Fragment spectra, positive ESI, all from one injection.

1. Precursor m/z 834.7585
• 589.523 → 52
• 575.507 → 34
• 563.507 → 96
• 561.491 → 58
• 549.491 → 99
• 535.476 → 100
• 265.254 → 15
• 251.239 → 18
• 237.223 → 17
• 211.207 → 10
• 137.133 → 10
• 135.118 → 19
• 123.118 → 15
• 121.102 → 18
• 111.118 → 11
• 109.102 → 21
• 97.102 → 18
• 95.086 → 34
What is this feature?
[M+NH4]+ of TG 49:2, C52H96O6 (rule-based lipid annotation). Retention 1653 s.
Peak assignments: 589.523 C38H69O4+; 575.507 C37H67O4+; 563.507 C36H67O4+; 561.491 C36H65O4+; 549.491 C35H65O4+; 535.476 C34H63O4+; 265.254 C18H33O+; 251.239 C17H31O+; 237.223 C16H29O+; 211.207 C14H27O+; 137.133 C10H17+; 135.118 C10H15+; 123.118 C9H15+; 121.102 C9H13+; 111.118 C8H15+; 109.102 C8H13+; 97.102 C7H13+; 95.086 C7H11+

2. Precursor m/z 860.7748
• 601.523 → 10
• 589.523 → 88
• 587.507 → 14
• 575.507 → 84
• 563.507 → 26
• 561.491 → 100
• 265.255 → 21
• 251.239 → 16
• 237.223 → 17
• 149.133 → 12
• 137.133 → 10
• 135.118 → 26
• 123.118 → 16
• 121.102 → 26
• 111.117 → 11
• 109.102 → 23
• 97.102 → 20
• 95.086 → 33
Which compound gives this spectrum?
Lipid: TG 51:3 (C54H98O6, [M+NH4]+). Retention 1656 s.
Peak assignments: 601.523 C39H69O4+; 589.523 C38H69O4+; 587.507 C38H67O4+; 575.507 C37H67O4+; 563.507 C36H67O4+; 561.491 C36H65O4+; 265.255 C18H33O+; 251.239 C17H31O+; 237.223 C16H29O+; 149.133 C11H17+; 137.133 C10H17+; 135.118 C10H15+; 123.118 C9H15+; 121.102 C9H13+; 111.117 C8H15+; 109.102 C8H13+; 97.102 C7H13+; 95.086 C7H11+

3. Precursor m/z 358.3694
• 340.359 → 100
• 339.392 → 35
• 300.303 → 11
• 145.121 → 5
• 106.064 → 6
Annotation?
Ion formula C22H48NO2+; adduct and structure open. Confidence 0.98. Retention 1661 s.
Peak assignments: 340.359 C22H46NO+ (loss of H2O)

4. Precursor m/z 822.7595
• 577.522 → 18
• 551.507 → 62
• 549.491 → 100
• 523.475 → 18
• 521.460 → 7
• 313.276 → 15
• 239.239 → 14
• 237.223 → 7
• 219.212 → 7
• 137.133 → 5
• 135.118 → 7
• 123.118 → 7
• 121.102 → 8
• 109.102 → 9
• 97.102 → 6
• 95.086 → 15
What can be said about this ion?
Lipid: TG 48:1 (C51H96O6, [M+NH4]+). Retention 1677 s.
Peak assignments: 577.522 C37H69O4+; 551.507 C35H67O4+; 549.491 C35H65O4+; 523.475 C33H63O4+; 521.460 C33H61O4+; 313.276 C19H37O3+; 239.239 C16H31O+; 237.223 C16H29O+; 219.212 C16H27+; 137.133 C10H17+; 135.118 C10H15+; 123.118 C9H15+; 121.102 C9H13+; 109.102 C8H13+; 97.102 C7H13+; 95.086 C7H11+

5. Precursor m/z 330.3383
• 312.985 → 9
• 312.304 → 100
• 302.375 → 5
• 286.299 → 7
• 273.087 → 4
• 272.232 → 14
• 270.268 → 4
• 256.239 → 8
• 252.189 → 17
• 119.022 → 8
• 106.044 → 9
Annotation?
Ion formula C20H44NO2+; adduct and structure open. Confidence 0.96. Retention 1663 s.
Possible structures for C20H40O2 [M+NH4]+ (probability): eicosanoate, CCCCCCCCCCCCCCCCCCCC(=O)O: 0.30; ethyl stearate, CCCCCCCCCCCCCCCCCC(=O)OCC: 0.07; Decyl decanoate, CCCCCCCCCCOC(=O)CCCCCCCCC: 0.04; something else: 0.59

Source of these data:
Source: Homo sapiens
Instrument: LTQ Orbitrap Velos
Study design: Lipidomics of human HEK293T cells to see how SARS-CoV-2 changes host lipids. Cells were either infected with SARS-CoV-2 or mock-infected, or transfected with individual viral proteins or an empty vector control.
Sample metadata: strain: HEK293T; material: cells; treatment: viral protein NSP4 plasmid; time: 48 h
Study: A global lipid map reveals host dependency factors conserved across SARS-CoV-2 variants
